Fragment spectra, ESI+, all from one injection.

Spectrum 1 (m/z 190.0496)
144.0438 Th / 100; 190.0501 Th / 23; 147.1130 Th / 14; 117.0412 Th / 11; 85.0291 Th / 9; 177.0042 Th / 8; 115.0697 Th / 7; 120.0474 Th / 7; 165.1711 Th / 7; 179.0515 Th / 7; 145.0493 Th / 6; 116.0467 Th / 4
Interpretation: Ion C10H8NO3+, likely [M+H]+ of C10H7NO3; structure open. Confidence 0.99. Eluted at 2.2 min.
Possible structures for C10H7NO3 [M+H]+ (probability): Kynurenic acid, O=C(O)c1cc(=O)c2ccccc2[nH]1 0.32; 8-hydroxy-2-quinolinecarboxylic acid, O=C(O)c1ccc2cccc(O)c2n1 0.04; not listed 0.64
Peaks: 85.0291: C4H5O2+; 144.0438: C9H6NO+ (loss of CH2O2); 190.0501: C10H8NO3+ precursor

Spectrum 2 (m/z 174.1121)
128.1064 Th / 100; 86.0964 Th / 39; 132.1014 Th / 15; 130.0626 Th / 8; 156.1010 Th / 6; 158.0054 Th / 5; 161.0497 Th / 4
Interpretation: Formula C8H15NO3, ion [M+H]+. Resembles N-acetyl-l-leucine (CC(=O)NC(CC(C)C)C(=O)O) but not peak for peak; possibly an isomer. Alternative with the same formula: N-Acetyl-D-allo-isoleucine (CCC(C)C(NC(C)=O)C(=O)O). Eluted at 2.3 min.
Peaks: 86.0964: C5H12N+ (loss of C3H4O3); 128.1064: C7H14NO+ (loss of CH2O2); 132.1014: C6H14NO2+ (loss of C2H2O); 156.1010: C8H14NO2+ (loss of H2O)

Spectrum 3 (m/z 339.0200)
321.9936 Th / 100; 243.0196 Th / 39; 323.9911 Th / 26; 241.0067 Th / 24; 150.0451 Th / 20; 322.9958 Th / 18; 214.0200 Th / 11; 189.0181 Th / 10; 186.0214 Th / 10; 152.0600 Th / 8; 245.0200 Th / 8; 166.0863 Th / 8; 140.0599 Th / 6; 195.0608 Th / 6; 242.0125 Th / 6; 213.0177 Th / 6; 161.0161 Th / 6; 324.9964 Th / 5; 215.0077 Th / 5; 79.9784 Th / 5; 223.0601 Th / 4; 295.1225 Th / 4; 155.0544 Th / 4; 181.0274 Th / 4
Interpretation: Level 3: C14H11ClN2O4S | [M+H]+ | chlorthalidone or isomer | c1(Cl)ccc(C2(O)NC(=O)c3ccccc32)cc1S(N)(=O)=O. Eluted at 2.7 min.
Peaks: 161.0161: C8H5N2S+; 243.0196: C14H8ClO2+ (loss of H4N2O2S); 321.9936: C14H9ClNO4S+ (loss of NH3)

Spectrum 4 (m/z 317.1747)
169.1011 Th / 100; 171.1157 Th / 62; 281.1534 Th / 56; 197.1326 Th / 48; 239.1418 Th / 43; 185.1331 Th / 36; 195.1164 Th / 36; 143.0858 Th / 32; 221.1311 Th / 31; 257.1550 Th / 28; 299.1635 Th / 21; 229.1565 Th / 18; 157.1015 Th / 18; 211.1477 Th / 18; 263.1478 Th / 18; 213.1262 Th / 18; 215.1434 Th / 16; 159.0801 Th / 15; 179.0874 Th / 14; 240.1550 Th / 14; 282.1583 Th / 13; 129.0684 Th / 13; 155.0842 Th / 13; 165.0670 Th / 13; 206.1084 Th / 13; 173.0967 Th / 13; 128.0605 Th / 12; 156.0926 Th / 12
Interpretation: Ion formula C19H25O4+; adduct and structure open. Confidence 1.00. Eluted at 2.7 min.
Possible structures (probability): CC1C=Cc2cc(CO)ccc2C1CCC(O)CC(O)CC(=O)O as [M+H-H2O]+ 0.06; Cc1ccc2c(c1C=CC1CC(O)CC(=O)O1)C(O)CC(C)C2 as [M+H]+ (in silico) 0.03; Cc1ccc2c(c1)C=CC(CO)C2CCC1CC(O)CC(=O)O1 as [M+H]+ 0.03; not listed 0.88
Peaks: 143.0858: C11H11+; 155.0842: C12H11+; 156.0926: C12H12+•; 157.1015: C12H13+; 159.0801: C11H11O+; 169.1011: C13H13+; 171.1157: C13H15+; 195.1164: C15H15+; 197.1326: C15H17+; 206.1084: C16H14+•; 211.1477: C16H19+; 213.1262: C15H17O+; 215.1434: C15H19O+; 221.1311: C17H17+ (loss of C2H8O4); 239.1418: C17H19O+ (loss of C2H6O3); 281.1534: C19H21O2+ (loss of 2 H2O); 299.1635: C19H23O3+ (loss of H2O)

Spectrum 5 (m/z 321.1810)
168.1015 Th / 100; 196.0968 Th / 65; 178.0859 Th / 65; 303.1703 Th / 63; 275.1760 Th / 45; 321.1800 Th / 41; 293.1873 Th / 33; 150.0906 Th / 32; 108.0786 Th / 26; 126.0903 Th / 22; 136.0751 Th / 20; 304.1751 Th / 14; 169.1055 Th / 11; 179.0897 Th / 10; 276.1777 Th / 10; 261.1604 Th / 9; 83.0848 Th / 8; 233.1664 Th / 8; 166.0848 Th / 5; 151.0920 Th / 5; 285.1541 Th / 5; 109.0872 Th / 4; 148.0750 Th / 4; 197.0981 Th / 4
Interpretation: Ion C17H25N2O4+, likely [M+H]+ of C17H24N2O4; structure open. Confidence 0.91. Eluted at 2.8 min.
Peaks: 83.0848: C6H11+; 126.0903: C7H12NO+; 136.0751: C8H10NO+; 148.0750: C9H10NO+; 150.0906: C9H12NO+; 166.0848: C9H12NO2+; 168.1015: C9H14NO2+; 178.0859: C10H12NO2+; 196.0968: C10H14NO3+; 303.1703: C17H23N2O3+ (loss of H2O); 321.1800: C17H25N2O4+ precursor

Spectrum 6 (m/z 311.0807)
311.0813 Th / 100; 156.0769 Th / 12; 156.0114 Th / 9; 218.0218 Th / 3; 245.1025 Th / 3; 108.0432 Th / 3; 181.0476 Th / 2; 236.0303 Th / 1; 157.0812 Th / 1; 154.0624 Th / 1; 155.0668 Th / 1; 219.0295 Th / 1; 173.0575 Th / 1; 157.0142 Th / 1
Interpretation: [M+H]+, C12H14N4O4S, COc1cc(NS(=O)(=O)c2ccc(N)cc2)nc(OC)n1, Sulfadimethoxine [level 2]. Eluted at 2.9 min.
Peaks: 156.0114: C6H6NO2S+; 156.0769: C6H10N3O2+; 218.0218: C6H8N3O4S+ (loss of C6H7N); 245.1025: C12H13N4O2+ (loss of H2O2S); 311.0813: C12H15N4O4S+ precursor

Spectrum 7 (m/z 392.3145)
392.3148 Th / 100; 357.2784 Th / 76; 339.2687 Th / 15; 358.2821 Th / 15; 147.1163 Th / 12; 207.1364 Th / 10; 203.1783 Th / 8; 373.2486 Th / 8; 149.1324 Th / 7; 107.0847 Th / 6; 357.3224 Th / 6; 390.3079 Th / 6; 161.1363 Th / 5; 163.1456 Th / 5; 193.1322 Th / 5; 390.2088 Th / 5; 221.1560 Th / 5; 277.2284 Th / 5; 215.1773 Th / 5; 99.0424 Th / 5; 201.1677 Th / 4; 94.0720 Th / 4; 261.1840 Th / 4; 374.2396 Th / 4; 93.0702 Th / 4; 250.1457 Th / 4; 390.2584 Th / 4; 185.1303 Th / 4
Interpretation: Ion formula C24H42NO3+; adduct and structure open. Confidence 0.98. Eluted at 3.0 min.
Peaks: 93.0702: C7H9+; 107.0847: C8H11+; 147.1163: C11H15+; 149.1324: C11H17+; 203.1783: C15H23+; 207.1364: C13H19O2+; 261.1840: C17H25O2+; 339.2687: C24H35O+ (loss of 2 H2O + NH3); 357.2784: C24H37O2+ (loss of H2O + NH3); 392.3148: C24H42NO3+ precursor

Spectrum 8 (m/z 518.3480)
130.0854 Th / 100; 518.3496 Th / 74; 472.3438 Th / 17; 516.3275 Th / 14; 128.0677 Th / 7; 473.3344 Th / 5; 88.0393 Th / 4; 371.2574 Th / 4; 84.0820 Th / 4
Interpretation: Not annotated. Eluted at 3.0 min.

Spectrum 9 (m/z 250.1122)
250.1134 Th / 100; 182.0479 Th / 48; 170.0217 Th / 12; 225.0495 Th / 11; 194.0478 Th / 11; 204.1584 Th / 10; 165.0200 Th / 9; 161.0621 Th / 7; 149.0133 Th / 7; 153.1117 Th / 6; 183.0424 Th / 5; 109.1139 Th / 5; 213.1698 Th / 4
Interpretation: No confident match or formula. Eluted at 3.1 min.

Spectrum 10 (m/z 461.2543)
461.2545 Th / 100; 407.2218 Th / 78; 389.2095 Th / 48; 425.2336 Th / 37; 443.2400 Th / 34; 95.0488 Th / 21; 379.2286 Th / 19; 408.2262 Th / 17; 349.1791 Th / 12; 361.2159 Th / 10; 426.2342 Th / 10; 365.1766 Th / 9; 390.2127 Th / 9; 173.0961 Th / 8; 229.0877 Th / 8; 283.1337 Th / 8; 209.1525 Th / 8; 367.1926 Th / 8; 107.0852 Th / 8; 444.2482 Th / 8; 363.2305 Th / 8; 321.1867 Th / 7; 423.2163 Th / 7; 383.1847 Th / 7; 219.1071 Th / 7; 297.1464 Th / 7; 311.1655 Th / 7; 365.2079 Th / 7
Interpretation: Ion C26H37O7+, likely [M+H]+ of C26H36O7; structure open. Confidence 0.93. Eluted at 3.2 min.
Peaks: 95.0488: C6H7O+; 107.0852: C8H11+; 173.0961: C12H13O+; 209.1525: C13H21O2+; 297.1464: C19H21O3+; 349.1791: C23H25O3+; 361.2159: C25H29O2+; 363.2305: C25H31O2+ (loss of CH6O5); 383.1847: C23H27O5+ (loss of C3H10O2); 389.2095: C26H29O3+ (loss of H8O4); 407.2218: C26H31O4+ (loss of 3 H2O); 443.2400: C26H35O6+ (loss of H2O); 461.2545: C26H37O7+ precursor

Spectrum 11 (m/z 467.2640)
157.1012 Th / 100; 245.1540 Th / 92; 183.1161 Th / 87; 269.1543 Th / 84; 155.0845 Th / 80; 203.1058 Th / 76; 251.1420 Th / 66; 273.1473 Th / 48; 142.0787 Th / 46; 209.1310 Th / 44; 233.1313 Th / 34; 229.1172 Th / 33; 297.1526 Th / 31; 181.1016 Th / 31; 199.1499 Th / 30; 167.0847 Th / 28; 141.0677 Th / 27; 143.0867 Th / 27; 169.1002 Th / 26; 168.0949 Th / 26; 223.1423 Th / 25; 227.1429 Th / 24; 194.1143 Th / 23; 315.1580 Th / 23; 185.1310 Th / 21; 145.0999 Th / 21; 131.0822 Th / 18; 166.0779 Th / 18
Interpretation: Ion C25H39O8+, likely [M+H]+ of C25H38O8; structure open. Confidence 0.92. Eluted at 3.2 min.
Peaks: 145.0999: C11H13+; 155.0845: C12H11+; 157.1012: C12H13+; 166.0779: C13H10+•; 167.0847: C13H11+; 169.1002: C13H13+; 181.1016: C14H13+; 183.1161: C14H15+; 185.1310: C14H17+; 203.1058: C13H15O2+; 209.1310: C16H17+; 227.1429: C16H19O+; 233.1313: C18H17+; 245.1540: C16H21O2+; 251.1420: C18H19O+; 273.1473: C17H21O3+; 297.1526: C12H25O8+

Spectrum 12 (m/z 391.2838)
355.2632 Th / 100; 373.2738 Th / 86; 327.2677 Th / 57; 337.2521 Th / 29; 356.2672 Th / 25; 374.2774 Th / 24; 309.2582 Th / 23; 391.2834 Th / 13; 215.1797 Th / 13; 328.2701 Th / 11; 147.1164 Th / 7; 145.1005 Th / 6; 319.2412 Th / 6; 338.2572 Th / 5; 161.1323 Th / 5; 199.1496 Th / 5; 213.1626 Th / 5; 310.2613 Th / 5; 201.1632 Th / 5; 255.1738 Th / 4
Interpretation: Formula C24H38O4, ion [M+H]+. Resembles 12-Ketolithocholic acid (CC(CCC(=O)O)C1CCC2C3CCC4CC(O)CCC4(C)C3CC(=O)C12C) but not peak for peak; possibly an isomer. Eluted at 3.7 min.
Peaks: 145.1005: C11H13+; 147.1164: C11H15+; 161.1323: C12H17+; 201.1632: C15H21+; 213.1626: C16H21+; 215.1797: C16H23+; 309.2582: C23H33+ (loss of CH6O4); 319.2412: C24H31+ (loss of H8O4); 327.2677: C23H35O+ (loss of CH2O2 + H2O); 337.2521: C24H33O+ (loss of 3 H2O); 355.2632: C24H35O2+ (loss of 2 H2O); 373.2738: C24H37O3+ (loss of H2O); 391.2834: C24H39O4+ precursor

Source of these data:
Organism or sample type: Homo sapiens
MS platform: maXis
Extract: methanol-water (1:1)
Clinical group: healthy
Material: feces
Method: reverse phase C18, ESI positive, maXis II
Study: twin study
